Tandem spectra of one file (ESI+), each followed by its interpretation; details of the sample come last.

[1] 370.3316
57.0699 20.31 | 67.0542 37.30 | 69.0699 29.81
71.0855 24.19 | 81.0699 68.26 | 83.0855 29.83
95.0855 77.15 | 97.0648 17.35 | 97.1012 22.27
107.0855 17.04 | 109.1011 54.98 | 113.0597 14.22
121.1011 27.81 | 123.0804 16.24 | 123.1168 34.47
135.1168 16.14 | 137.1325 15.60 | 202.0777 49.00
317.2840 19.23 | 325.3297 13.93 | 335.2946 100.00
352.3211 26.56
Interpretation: C22H44NO3+; most likely C22H43NO3 as [M+H]+. No structure assigned. Estimated probability 0.79. RT 623 s.
Annotated peaks: 352.3211 C22H42NO2+ (H2O lost) | 335.2946 C22H39O2+ (H2O + NH3 lost) | 317.2840 C22H37O+ (2 H2O + NH3 lost) | 137.1325 C10H17+ | 135.1168 C10H15+ | 123.1168 C9H15+ | 113.0597 C6H9O2+ | 109.1011 C8H13+ | 107.0855 C8H11+ | 97.1012 C7H13+ | 97.0648 C6H9O+ | 95.0855 C7H11+ | 83.0855 C6H11+ | 81.0699 C6H9+ | 71.0855 C5H11+ | 69.0699 C5H9+ | 67.0542 C5H7+ | 57.0699 C4H9+

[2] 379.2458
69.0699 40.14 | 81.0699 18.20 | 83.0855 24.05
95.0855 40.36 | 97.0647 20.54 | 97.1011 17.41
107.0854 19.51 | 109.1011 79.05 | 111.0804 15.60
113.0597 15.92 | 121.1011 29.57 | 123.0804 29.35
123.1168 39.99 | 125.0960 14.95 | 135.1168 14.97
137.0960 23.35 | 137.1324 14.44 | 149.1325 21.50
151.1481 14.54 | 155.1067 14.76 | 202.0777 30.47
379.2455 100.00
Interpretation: Composition C20H36NaO5+; not identified further. Another ion of the same compound would help confirm this. Estimated probability 0.95. RT 626 s.
Annotated peaks: 379.2455 C20H36NaO5+ precursor | 155.1067 C9H15O2+ | 151.1481 C11H19+ | 149.1325 C11H17+ | 137.1324 C10H17+ | 137.0960 C9H13O+ | 135.1168 C10H15+ | 125.0960 C8H13O+ | 123.1168 C9H15+ | 113.0597 C6H9O2+ | 111.0804 C7H11O+ | 109.1011 C8H13+ | 107.0854 C8H11+ | 97.1011 C7H13+ | 97.0647 C6H9O+ | 95.0855 C7H11+ | 83.0855 C6H11+ | 81.0699 C6H9+ | 69.0699 C5H9+

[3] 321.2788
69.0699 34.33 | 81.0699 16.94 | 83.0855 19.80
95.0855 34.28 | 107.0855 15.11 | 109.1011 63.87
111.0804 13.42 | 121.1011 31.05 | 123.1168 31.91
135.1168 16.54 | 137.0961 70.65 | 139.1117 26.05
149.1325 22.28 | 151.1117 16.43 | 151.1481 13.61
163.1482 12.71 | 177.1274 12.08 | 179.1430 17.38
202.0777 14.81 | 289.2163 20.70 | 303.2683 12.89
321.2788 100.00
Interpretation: Composition C21H37O2+; not identified further. Estimated probability 0.98. RT 630 s.
Annotated peaks: 321.2788 C21H37O2+ precursor | 303.2683 C21H35O+ (H2O lost) | 179.1430 C12H19O+ | 177.1274 C12H17O+ | 163.1482 C12H19+ | 151.1481 C11H19+ | 151.1117 C10H15O+ | 149.1325 C11H17+ | 139.1117 C9H15O+ | 137.0961 C9H13O+ | 135.1168 C10H15+ | 123.1168 C9H15+ | 111.0804 C7H11O+ | 109.1011 C8H13+ | 107.0855 C8H11+ | 95.0855 C7H11+ | 83.0855 C6H11+ | 81.0699 C6H9+ | 69.0699 C5H9+

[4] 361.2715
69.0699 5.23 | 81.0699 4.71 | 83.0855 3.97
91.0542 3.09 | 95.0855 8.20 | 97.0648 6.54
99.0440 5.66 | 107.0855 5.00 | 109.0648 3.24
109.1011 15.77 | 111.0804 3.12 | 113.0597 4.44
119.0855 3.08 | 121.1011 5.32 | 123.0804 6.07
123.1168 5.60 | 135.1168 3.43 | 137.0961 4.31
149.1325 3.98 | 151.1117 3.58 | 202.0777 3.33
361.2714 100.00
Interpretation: Composition C21H38NaO3+; not identified further. Another ion of the same compound would help confirm this. Estimated probability 0.95. RT 631 s.
Annotated peaks: 361.2714 C21H38NaO3+ precursor | 151.1117 C10H15O+ | 149.1325 C11H17+ | 137.0961 C9H13O+ | 135.1168 C10H15+ | 123.1168 C9H15+ | 119.0855 C9H11+ | 113.0597 C6H9O2+ | 111.0804 C7H11O+ | 109.1011 C8H13+ | 109.0648 C7H9O+ | 107.0855 C8H11+ | 99.0440 C5H7O2+ | 97.0648 C6H9O+ | 95.0855 C7H11+ | 91.0542 C7H7+ | 83.0855 C6H11+ | 81.0699 C6H9+ | 69.0699 C5H9+

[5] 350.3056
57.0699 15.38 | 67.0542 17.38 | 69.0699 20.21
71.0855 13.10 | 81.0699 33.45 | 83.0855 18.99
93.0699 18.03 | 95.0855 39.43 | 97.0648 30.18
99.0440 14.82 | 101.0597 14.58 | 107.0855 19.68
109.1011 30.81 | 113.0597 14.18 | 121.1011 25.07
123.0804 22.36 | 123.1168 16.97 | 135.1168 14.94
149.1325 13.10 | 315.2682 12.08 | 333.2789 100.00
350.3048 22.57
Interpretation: Composition C22H40NO2+; not identified further. Estimated probability 1.00. RT 631 s.
Annotated peaks: 350.3048 C22H40NO2+ precursor | 333.2789 C22H37O2+ (NH3 lost) | 315.2682 C22H35O+ (H2O + NH3 lost) | 149.1325 C11H17+ | 135.1168 C10H15+ | 123.1168 C9H15+ | 113.0597 C6H9O2+ | 109.1011 C8H13+ | 107.0855 C8H11+ | 101.0597 C5H9O2+ | 99.0440 C5H7O2+ | 97.0648 C6H9O+ | 95.0855 C7H11+ | 93.0699 C7H9+ | 83.0855 C6H11+ | 81.0699 C6H9+ | 71.0855 C5H11+ | 69.0699 C5H9+ | 67.0542 C5H7+ | 57.0699 C4H9+

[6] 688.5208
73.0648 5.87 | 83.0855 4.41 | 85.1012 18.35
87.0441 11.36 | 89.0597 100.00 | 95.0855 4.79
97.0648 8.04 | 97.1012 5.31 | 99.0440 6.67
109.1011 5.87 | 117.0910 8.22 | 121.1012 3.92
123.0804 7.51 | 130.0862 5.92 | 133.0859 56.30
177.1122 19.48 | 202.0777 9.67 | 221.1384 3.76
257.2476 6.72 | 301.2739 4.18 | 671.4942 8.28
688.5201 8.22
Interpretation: Composition C34H74NO12+; not identified further. Estimated probability 0.98. RT 632 s.
Annotated peaks: 688.5201 C34H74NO12+ precursor | 671.4942 C34H71O12+ (NH3 lost) | 301.2739 C18H37O3+ | 257.2476 C16H33O2+ | 177.1122 C8H17O4+ | 133.0859 C6H13O3+ | 117.0910 C6H13O2+ | 109.1011 C8H13+ | 99.0440 C5H7O2+ | 97.1012 C7H13+ | 97.0648 C6H9O+ | 95.0855 C7H11+ | 89.0597 C4H9O2+ | 87.0441 C4H7O2+ | 85.1012 C6H13+ | 83.0855 C6H11+ | 73.0648 C4H9O+

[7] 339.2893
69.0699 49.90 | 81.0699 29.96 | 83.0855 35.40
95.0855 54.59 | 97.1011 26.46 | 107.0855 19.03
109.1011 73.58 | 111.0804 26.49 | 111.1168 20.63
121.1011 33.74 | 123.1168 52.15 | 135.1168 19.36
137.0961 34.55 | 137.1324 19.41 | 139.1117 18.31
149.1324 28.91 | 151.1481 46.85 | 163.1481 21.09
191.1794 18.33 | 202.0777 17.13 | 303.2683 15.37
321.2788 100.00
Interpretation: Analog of FA 18:1; mass difference +56.0262, +C3H4O. Likely C21H38O3, observed as [M+H]+. Treat the relationship as a lead only. RT 635 s.
Annotated peaks: 321.2788 C21H37O2+ (H2O lost) | 303.2683 C21H35O+ (2 H2O lost) | 191.1794 C14H23+ | 163.1481 C12H19+ | 151.1481 C11H19+ | 149.1324 C11H17+ | 139.1117 C9H15O+ | 137.1324 C10H17+ | 137.0961 C9H13O+ | 135.1168 C10H15+ | 123.1168 C9H15+ | 111.1168 C8H15+ | 111.0804 C7H11O+ | 109.1011 C8H13+ | 107.0855 C8H11+ | 97.1011 C7H13+ | 95.0855 C7H11+ | 83.0855 C6H11+ | 81.0699 C6H9+ | 69.0699 C5H9+

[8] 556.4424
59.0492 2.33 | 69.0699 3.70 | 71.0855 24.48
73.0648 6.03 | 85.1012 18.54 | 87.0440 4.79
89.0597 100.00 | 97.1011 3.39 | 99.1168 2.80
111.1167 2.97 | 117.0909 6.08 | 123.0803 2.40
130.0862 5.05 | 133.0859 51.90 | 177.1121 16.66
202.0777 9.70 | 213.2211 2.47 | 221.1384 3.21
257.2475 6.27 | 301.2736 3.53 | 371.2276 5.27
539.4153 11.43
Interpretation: Composition C28H62NO9+; not identified further. Likely class: Organooxygen compounds. Estimated probability 1.00. RT 636 s.
Annotated peaks: 539.4153 C28H59O9+ (NH3 lost) | 371.2276 C16H35O9+ | 257.2475 C16H33O2+ | 177.1121 C8H17O4+ | 133.0859 C6H13O3+ | 117.0909 C6H13O2+ | 89.0597 C4H9O2+ | 87.0440 C4H7O2+ | 85.1012 C6H13+ | 73.0648 C4H9O+ | 71.0855 C5H11+

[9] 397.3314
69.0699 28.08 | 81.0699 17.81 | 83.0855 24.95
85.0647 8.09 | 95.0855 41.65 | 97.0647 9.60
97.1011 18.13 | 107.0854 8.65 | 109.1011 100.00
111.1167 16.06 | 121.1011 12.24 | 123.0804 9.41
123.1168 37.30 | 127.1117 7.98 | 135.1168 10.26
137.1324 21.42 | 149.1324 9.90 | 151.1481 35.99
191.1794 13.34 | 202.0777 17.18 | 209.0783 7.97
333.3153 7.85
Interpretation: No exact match. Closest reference: FA 22:1 ([M+H]+ 339.3258), shifted by +58.0055 (+C2H2O2). That gives C24H44O4 ([M+H]+). Treat the relationship as a lead only. RT 636 s.
Annotated peaks: 191.1794 C14H23+ | 151.1481 C11H19+ | 149.1324 C11H17+ | 137.1324 C10H17+ | 135.1168 C10H15+ | 127.1117 C8H15O+ | 123.1168 C9H15+ | 111.1167 C8H15+ | 109.1011 C8H13+ | 107.0854 C8H11+ | 97.1011 C7H13+ | 97.0647 C6H9O+ | 95.0855 C7H11+ | 85.0647 C5H9O+ | 83.0855 C6H11+ | 81.0699 C6H9+ | 69.0699 C5H9+

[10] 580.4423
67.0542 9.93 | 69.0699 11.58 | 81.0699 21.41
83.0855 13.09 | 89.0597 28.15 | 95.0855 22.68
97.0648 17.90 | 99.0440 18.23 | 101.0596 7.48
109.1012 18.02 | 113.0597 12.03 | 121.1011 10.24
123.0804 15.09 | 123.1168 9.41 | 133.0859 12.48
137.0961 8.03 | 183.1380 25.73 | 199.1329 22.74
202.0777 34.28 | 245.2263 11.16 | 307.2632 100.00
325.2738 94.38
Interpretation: C30H62NO9+; most likely C30H58O9 as [M+NH4]+. No structure assigned. Estimated probability 0.93. RT 640 s.
Annotated peaks: 307.2632 C20H35O2+ | 245.2263 C18H29+ | 199.1329 C11H19O3+ | 183.1380 C11H19O2+ | 137.0961 C9H13O+ | 133.0859 C6H13O3+ | 123.1168 C9H15+ | 113.0597 C6H9O2+ | 109.1012 C8H13+ | 101.0596 C5H9O2+ | 99.0440 C5H7O2+ | 97.0648 C6H9O+ | 95.0855 C7H11+ | 89.0597 C4H9O2+ | 83.0855 C6H11+ | 81.0699 C6H9+ | 69.0699 C5H9+ | 67.0542 C5H7+
Possible structures for C30H58O9 [M+NH4]+ (probability): 0.09 CCCCCCC(O)CC=CCCCCCCCC(=O)OCCOCCOCCOCCOCCOCCO (in silico) | 0.03 CCCCCCCCC1OC1CCCCCCCC(=O)OCCOCCOCCOCCOCCOCCO (in silico) | 0.88 other

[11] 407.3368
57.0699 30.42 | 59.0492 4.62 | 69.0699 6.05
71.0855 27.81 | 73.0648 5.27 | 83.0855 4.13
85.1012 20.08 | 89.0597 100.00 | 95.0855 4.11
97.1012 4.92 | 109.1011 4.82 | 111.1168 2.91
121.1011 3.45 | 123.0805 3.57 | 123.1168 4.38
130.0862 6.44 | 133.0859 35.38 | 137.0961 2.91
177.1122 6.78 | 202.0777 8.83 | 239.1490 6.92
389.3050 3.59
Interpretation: Tentative: Laureth-5 (C22H46O6, [M+H]+), CCCCCCCCCCCCOCCOCCOCCOCCOCCO, or a close isomer. Branching and double-bond position are not determined by this spectrum. RT 641 s.
Annotated peaks: 239.1490 C10H23O6+ | 111.1168 C8H15+ | 97.1012 C7H13+ | 85.1012 C6H13+ | 83.0855 C6H11+ | 73.0648 C4H9O+ | 71.0855 C5H11+ | 69.0699 C5H9+ | 57.0699 C4H9+

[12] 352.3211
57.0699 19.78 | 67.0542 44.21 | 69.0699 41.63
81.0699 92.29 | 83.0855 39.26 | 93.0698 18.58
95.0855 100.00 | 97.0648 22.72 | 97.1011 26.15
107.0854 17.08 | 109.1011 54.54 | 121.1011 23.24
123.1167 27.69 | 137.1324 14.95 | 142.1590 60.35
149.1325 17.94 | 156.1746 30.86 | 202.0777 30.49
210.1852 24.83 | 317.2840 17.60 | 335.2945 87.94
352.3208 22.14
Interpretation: Composition C22H42NO2+; not identified further. Estimated probability 0.93. RT 644 s.
Annotated peaks: 352.3208 C22H42NO2+ precursor | 335.2945 C22H39O2+ (NH3 lost) | 317.2840 C22H37O+ (H2O + NH3 lost) | 210.1852 C13H24NO+ | 156.1746 C10H22N+ | 149.1325 C11H17+ | 142.1590 C9H20N+ | 137.1324 C10H17+ | 123.1167 C9H15+ | 109.1011 C8H13+ | 107.0854 C8H11+ | 97.1011 C7H13+ | 97.0648 C6H9O+ | 95.0855 C7H11+ | 93.0698 C7H9+ | 83.0855 C6H11+ | 81.0699 C6H9+ | 69.0699 C5H9+ | 67.0542 C5H7+ | 57.0699 C4H9+

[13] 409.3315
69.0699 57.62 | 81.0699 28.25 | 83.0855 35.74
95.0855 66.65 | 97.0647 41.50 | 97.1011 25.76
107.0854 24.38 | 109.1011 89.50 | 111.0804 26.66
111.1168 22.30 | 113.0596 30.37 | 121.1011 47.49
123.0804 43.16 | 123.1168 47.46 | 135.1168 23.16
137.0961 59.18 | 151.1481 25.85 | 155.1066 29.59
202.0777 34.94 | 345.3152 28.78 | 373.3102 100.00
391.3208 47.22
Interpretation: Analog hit: tCFA15 | CC1=C(CCCCCCCCCCCCCCCO)C(C)(C)CCC1=O | [M+H]+ | delta +43.9898 | +CO2. Ion C25H45O4+, neutral C25H44O4. The formula is firmer than the structure. RT 647 s.
Annotated peaks: 391.3208 C25H43O3+ (H2O lost) | 373.3102 C25H41O2+ (2 H2O lost) | 155.1066 C9H15O2+ | 137.0961 C9H13O+ | 135.1168 C10H15+ | 123.1168 C9H15+ | 113.0596 C6H9O2+ | 111.1168 C8H15+ | 111.0804 C7H11O+ | 109.1011 C8H13+ | 107.0854 C8H11+ | 97.1011 C7H13+ | 97.0647 C6H9O+ | 95.0855 C7H11+ | 83.0855 C6H11+ | 81.0699 C6H9+ | 69.0699 C5H9+

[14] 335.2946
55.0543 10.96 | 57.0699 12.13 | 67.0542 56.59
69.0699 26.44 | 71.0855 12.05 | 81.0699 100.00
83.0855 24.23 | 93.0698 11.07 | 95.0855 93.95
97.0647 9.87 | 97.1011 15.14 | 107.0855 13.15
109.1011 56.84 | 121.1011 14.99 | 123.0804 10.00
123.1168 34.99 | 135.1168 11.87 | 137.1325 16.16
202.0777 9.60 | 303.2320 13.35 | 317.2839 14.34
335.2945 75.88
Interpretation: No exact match. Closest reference: FA 20:2;O ([M+H-H2O]+ 307.2632), shifted by +28.0313 (+C2H4). Ion formula C22H39O2+. Reads as C2H4 more (chain two carbons longer, or two methyls). RT 651 s.
Annotated peaks: 335.2945 C22H39O2+ precursor | 317.2839 C22H37O+ (H2O lost) | 137.1325 C10H17+ | 135.1168 C10H15+ | 123.1168 C9H15+ | 109.1011 C8H13+ | 107.0855 C8H11+ | 97.1011 C7H13+ | 97.0647 C6H9O+ | 95.0855 C7H11+ | 93.0698 C7H9+ | 83.0855 C6H11+ | 81.0699 C6H9+ | 71.0855 C5H11+ | 69.0699 C5H9+ | 67.0542 C5H7+ | 57.0699 C4H9+ | 55.0543 C4H7+

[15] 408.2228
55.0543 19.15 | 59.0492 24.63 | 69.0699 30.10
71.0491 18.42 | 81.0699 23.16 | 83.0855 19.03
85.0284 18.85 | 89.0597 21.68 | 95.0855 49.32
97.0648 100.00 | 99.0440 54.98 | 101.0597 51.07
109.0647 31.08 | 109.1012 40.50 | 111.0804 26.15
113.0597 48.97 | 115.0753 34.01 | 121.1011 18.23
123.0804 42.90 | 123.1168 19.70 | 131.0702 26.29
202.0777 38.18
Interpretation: C18H34NO9+; most likely C18H30O9 as [M+NH4]+. No structure assigned. Estimated probability 0.96. RT 652 s.
Annotated peaks: 131.0702 C6H11O3+ | 123.1168 C9H15+ | 115.0753 C6H11O2+ | 113.0597 C6H9O2+ | 111.0804 C7H11O+ | 109.1012 C8H13+ | 109.0647 C7H9O+ | 101.0597 C5H9O2+ | 99.0440 C5H7O2+ | 97.0648 C6H9O+ | 95.0855 C7H11+ | 89.0597 C4H9O2+ | 85.0284 C4H5O2+ | 83.0855 C6H11+ | 81.0699 C6H9+ | 71.0491 C4H7O+ | 69.0699 C5H9+ | 59.0492 C3H7O+ | 55.0543 C4H7+

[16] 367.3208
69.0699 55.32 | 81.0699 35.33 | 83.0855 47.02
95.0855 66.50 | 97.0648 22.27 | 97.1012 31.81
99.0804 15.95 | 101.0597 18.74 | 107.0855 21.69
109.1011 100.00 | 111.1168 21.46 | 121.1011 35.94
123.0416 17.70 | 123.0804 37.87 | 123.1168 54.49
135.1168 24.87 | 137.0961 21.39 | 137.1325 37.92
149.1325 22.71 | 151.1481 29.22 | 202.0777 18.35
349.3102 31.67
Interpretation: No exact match. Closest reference: FA 22:1 ([M+H]+ 339.3258), shifted by +27.9949 (+CO). That gives C23H42O3 ([M+H]+). The scaffold is a hypothesis. RT 653 s.
Annotated peaks: 349.3102 C23H41O2+ (H2O lost) | 151.1481 C11H19+ | 149.1325 C11H17+ | 137.1325 C10H17+ | 137.0961 C9H13O+ | 135.1168 C10H15+ | 123.1168 C9H15+ | 111.1168 C8H15+ | 109.1011 C8H13+ | 107.0855 C8H11+ | 99.0804 C6H11O+ | 97.1012 C7H13+ | 97.0648 C6H9O+ | 95.0855 C7H11+ | 83.0855 C6H11+ | 81.0699 C6H9+ | 69.0699 C5H9+

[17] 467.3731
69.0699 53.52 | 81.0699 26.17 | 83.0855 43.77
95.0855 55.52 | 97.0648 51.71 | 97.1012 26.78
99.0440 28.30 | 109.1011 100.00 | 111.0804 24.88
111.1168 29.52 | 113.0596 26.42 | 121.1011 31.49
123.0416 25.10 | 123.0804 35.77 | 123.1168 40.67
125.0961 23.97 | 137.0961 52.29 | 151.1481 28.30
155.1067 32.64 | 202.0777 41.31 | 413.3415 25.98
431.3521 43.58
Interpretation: Best ion formula, uncertain: C28H51O5+. Estimated probability 0.79. RT 653 s.
Annotated peaks: 431.3521 C28H47O3+ (2 H2O lost) | 413.3415 C28H45O2+ (3 H2O lost) | 155.1067 C9H15O2+ | 151.1481 C11H19+ | 137.0961 C9H13O+ | 125.0961 C8H13O+ | 123.1168 C9H15+ | 113.0596 C6H9O2+ | 111.1168 C8H15+ | 111.0804 C7H11O+ | 109.1011 C8H13+ | 99.0440 C5H7O2+ | 97.1012 C7H13+ | 97.0648 C6H9O+ | 95.0855 C7H11+ | 83.0855 C6H11+ | 81.0699 C6H9+ | 69.0699 C5H9+

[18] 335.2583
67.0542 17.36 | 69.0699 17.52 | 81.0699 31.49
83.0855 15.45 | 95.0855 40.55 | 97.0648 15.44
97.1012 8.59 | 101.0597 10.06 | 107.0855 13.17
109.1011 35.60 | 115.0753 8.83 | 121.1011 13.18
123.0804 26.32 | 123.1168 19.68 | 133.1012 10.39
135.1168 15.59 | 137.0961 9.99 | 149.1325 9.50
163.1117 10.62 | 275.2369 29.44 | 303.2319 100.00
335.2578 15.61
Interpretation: Composition C21H35O3+; not identified further. Estimated probability 1.00. RT 655 s.
Annotated peaks: 335.2578 C21H35O3+ precursor | 303.2319 C20H31O2+ (CH4O lost) | 275.2369 C19H31O+ (C2H4O2 lost) | 163.1117 C11H15O+ | 149.1325 C11H17+ | 137.0961 C9H13O+ | 135.1168 C10H15+ | 133.1012 C10H13+ | 123.1168 C9H15+ | 115.0753 C6H11O2+ | 109.1011 C8H13+ | 107.0855 C8H11+ | 101.0597 C5H9O2+ | 97.1012 C7H13+ | 97.0648 C6H9O+ | 95.0855 C7H11+ | 83.0855 C6H11+ | 81.0699 C6H9+ | 69.0699 C5H9+ | 67.0542 C5H7+

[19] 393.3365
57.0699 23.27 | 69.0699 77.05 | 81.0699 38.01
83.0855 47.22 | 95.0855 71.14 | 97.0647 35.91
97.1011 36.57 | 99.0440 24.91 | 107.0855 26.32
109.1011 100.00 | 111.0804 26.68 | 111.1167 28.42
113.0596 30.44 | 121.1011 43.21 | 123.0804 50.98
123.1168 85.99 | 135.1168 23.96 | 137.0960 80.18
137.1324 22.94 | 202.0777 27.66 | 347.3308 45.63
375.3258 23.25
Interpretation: Best ion formula, uncertain: C25H45O3+. Estimated probability 0.82. RT 656 s.
Annotated peaks: 375.3258 C25H43O2+ (H2O lost) | 347.3308 C24H43O+ (CH2O2 lost) | 137.1324 C10H17+ | 137.0960 C9H13O+ | 135.1168 C10H15+ | 123.1168 C9H15+ | 113.0596 C6H9O2+ | 111.1167 C8H15+ | 111.0804 C7H11O+ | 109.1011 C8H13+ | 107.0855 C8H11+ | 99.0440 C5H7O2+ | 97.1011 C7H13+ | 97.0647 C6H9O+ | 95.0855 C7H11+ | 83.0855 C6H11+ | 81.0699 C6H9+ | 69.0699 C5H9+ | 57.0699 C4H9+

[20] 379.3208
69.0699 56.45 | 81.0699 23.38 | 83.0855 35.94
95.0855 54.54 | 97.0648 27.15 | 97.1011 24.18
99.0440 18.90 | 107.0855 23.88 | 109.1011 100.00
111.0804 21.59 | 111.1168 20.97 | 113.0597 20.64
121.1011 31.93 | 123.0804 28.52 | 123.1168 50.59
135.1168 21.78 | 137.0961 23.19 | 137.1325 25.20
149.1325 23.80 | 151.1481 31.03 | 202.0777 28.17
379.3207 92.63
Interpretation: Best ion formula, uncertain: C24H43O3+. Estimated probability 0.76. RT 664 s.
Annotated peaks: 379.3207 C24H43O3+ precursor | 151.1481 C11H19+ | 149.1325 C11H17+ | 137.1325 C10H17+ | 137.0961 C9H13O+ | 135.1168 C10H15+ | 123.1168 C9H15+ | 113.0597 C6H9O2+ | 111.1168 C8H15+ | 111.0804 C7H11O+ | 109.1011 C8H13+ | 107.0855 C8H11+ | 99.0440 C5H7O2+ | 97.1011 C7H13+ | 97.0648 C6H9O+ | 95.0855 C7H11+ | 83.0855 C6H11+ | 81.0699 C6H9+ | 69.0699 C5H9+

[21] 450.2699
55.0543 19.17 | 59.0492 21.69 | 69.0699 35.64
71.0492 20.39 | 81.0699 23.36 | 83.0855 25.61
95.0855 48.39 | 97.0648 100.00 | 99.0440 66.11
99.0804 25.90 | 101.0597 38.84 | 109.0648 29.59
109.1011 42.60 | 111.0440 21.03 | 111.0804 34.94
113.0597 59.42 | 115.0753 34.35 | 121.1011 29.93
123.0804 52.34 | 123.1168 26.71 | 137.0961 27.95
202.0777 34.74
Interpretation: C21H40NO9+; most likely C21H36O9 as [M+NH4]+. No structure assigned. Estimated probability 0.97. RT 668 s.
Annotated peaks: 137.0961 C9H13O+ | 123.1168 C9H15+ | 115.0753 C6H11O2+ | 113.0597 C6H9O2+ | 111.0804 C7H11O+ | 111.0440 C6H7O2+ | 109.1011 C8H13+ | 109.0648 C7H9O+ | 101.0597 C5H9O2+ | 99.0804 C6H11O+ | 99.0440 C5H7O2+ | 97.0648 C6H9O+ | 95.0855 C7H11+ | 83.0855 C6H11+ | 81.0699 C6H9+ | 71.0492 C4H7O+ | 69.0699 C5H9+ | 59.0492 C3H7O+ | 55.0543 C4H7+

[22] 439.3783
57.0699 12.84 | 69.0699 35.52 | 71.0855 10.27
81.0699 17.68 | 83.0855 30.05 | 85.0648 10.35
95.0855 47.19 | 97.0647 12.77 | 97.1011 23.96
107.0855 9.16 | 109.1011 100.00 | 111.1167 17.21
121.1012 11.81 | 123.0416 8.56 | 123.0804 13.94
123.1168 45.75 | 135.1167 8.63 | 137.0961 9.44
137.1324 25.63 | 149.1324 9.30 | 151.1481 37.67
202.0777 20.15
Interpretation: C27H51O4+; most likely C27H50O4 as [M+H]+. No structure assigned. Estimated probability 0.82. RT 670 s.
Annotated peaks: 151.1481 C11H19+ | 149.1324 C11H17+ | 137.1324 C10H17+ | 137.0961 C9H13O+ | 135.1167 C10H15+ | 123.1168 C9H15+ | 111.1167 C8H15+ | 109.1011 C8H13+ | 107.0855 C8H11+ | 97.1011 C7H13+ | 97.0647 C6H9O+ | 95.0855 C7H11+ | 85.0648 C5H9O+ | 83.0855 C6H11+ | 81.0699 C6H9+ | 71.0855 C5H11+ | 69.0699 C5H9+ | 57.0699 C4H9+

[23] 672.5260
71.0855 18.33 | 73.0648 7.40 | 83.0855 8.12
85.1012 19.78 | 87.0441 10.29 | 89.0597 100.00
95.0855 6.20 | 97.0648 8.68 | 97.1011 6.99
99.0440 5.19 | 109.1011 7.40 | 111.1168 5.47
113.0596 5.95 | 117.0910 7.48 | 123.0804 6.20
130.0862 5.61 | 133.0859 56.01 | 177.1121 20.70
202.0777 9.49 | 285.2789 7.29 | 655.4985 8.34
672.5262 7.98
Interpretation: C34H74NO11+; most likely C34H70O11 as [M+NH4]+. No structure assigned. Likely class: Organooxygen compounds. Estimated probability 0.96. RT 674 s.
Annotated peaks: 672.5262 C34H74NO11+ precursor | 655.4985 C34H71O11+ (NH3 lost) | 285.2789 C18H37O2+ | 177.1121 C8H17O4+ | 133.0859 C6H13O3+ | 117.0910 C6H13O2+ | 113.0596 C6H9O2+ | 111.1168 C8H15+ | 109.1011 C8H13+ | 99.0440 C5H7O2+ | 97.1011 C7H13+ | 97.0648 C6H9O+ | 95.0855 C7H11+ | 89.0597 C4H9O2+ | 87.0441 C4H7O2+ | 85.1012 C6H13+ | 83.0855 C6H11+ | 73.0648 C4H9O+ | 71.0855 C5H11+
Possible structures for C34H70O11 [M+NH4]+ (probability): 0.50 CCCCCCCCCCCCCCOCCOCCOCCOCCOCCOCCOCCOCCOCCOCCO | 0.50 other

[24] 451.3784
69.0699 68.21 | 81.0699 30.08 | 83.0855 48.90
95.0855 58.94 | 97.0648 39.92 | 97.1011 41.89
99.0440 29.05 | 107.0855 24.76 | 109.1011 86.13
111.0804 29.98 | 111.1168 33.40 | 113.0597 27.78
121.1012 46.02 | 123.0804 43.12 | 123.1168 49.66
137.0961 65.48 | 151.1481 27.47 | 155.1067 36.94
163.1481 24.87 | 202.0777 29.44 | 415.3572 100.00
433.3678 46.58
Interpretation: Best ion formula, uncertain: C28H51O4+. Estimated probability 0.89. RT 675 s.
Annotated peaks: 433.3678 C28H49O3+ (H2O lost) | 415.3572 C28H47O2+ (2 H2O lost) | 163.1481 C12H19+ | 155.1067 C9H15O2+ | 151.1481 C11H19+ | 137.0961 C9H13O+ | 123.1168 C9H15+ | 113.0597 C6H9O2+ | 111.1168 C8H15+ | 111.0804 C7H11O+ | 109.1011 C8H13+ | 107.0855 C8H11+ | 99.0440 C5H7O2+ | 97.1011 C7H13+ | 97.0648 C6H9O+ | 95.0855 C7H11+ | 83.0855 C6H11+ | 81.0699 C6H9+ | 69.0699 C5H9+

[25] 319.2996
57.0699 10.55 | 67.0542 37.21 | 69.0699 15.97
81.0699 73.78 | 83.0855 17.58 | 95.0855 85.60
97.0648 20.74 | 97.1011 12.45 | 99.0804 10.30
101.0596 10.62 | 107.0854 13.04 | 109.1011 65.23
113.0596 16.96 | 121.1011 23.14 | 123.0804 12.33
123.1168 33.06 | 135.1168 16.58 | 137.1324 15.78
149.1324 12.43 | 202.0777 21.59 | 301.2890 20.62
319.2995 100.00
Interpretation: Composition C22H39O+; not identified further. Likely class: Fatty Acyls. Estimated probability 1.00. RT 677 s.
Annotated peaks: 319.2995 C22H39O+ precursor | 301.2890 C22H37+ (H2O lost) | 149.1324 C11H17+ | 137.1324 C10H17+ | 135.1168 C10H15+ | 123.1168 C9H15+ | 109.1011 C8H13+ | 107.0854 C8H11+ | 99.0804 C6H11O+ | 97.1011 C7H13+ | 97.0648 C6H9O+ | 95.0855 C7H11+ | 83.0855 C6H11+ | 81.0699 C6H9+ | 69.0699 C5H9+ | 67.0542 C5H7+ | 57.0699 C4H9+

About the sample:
Source given for the study: environmental samples
Material: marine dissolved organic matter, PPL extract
Method: laboratory 19
Extract: PPL solid-phase extraction
Data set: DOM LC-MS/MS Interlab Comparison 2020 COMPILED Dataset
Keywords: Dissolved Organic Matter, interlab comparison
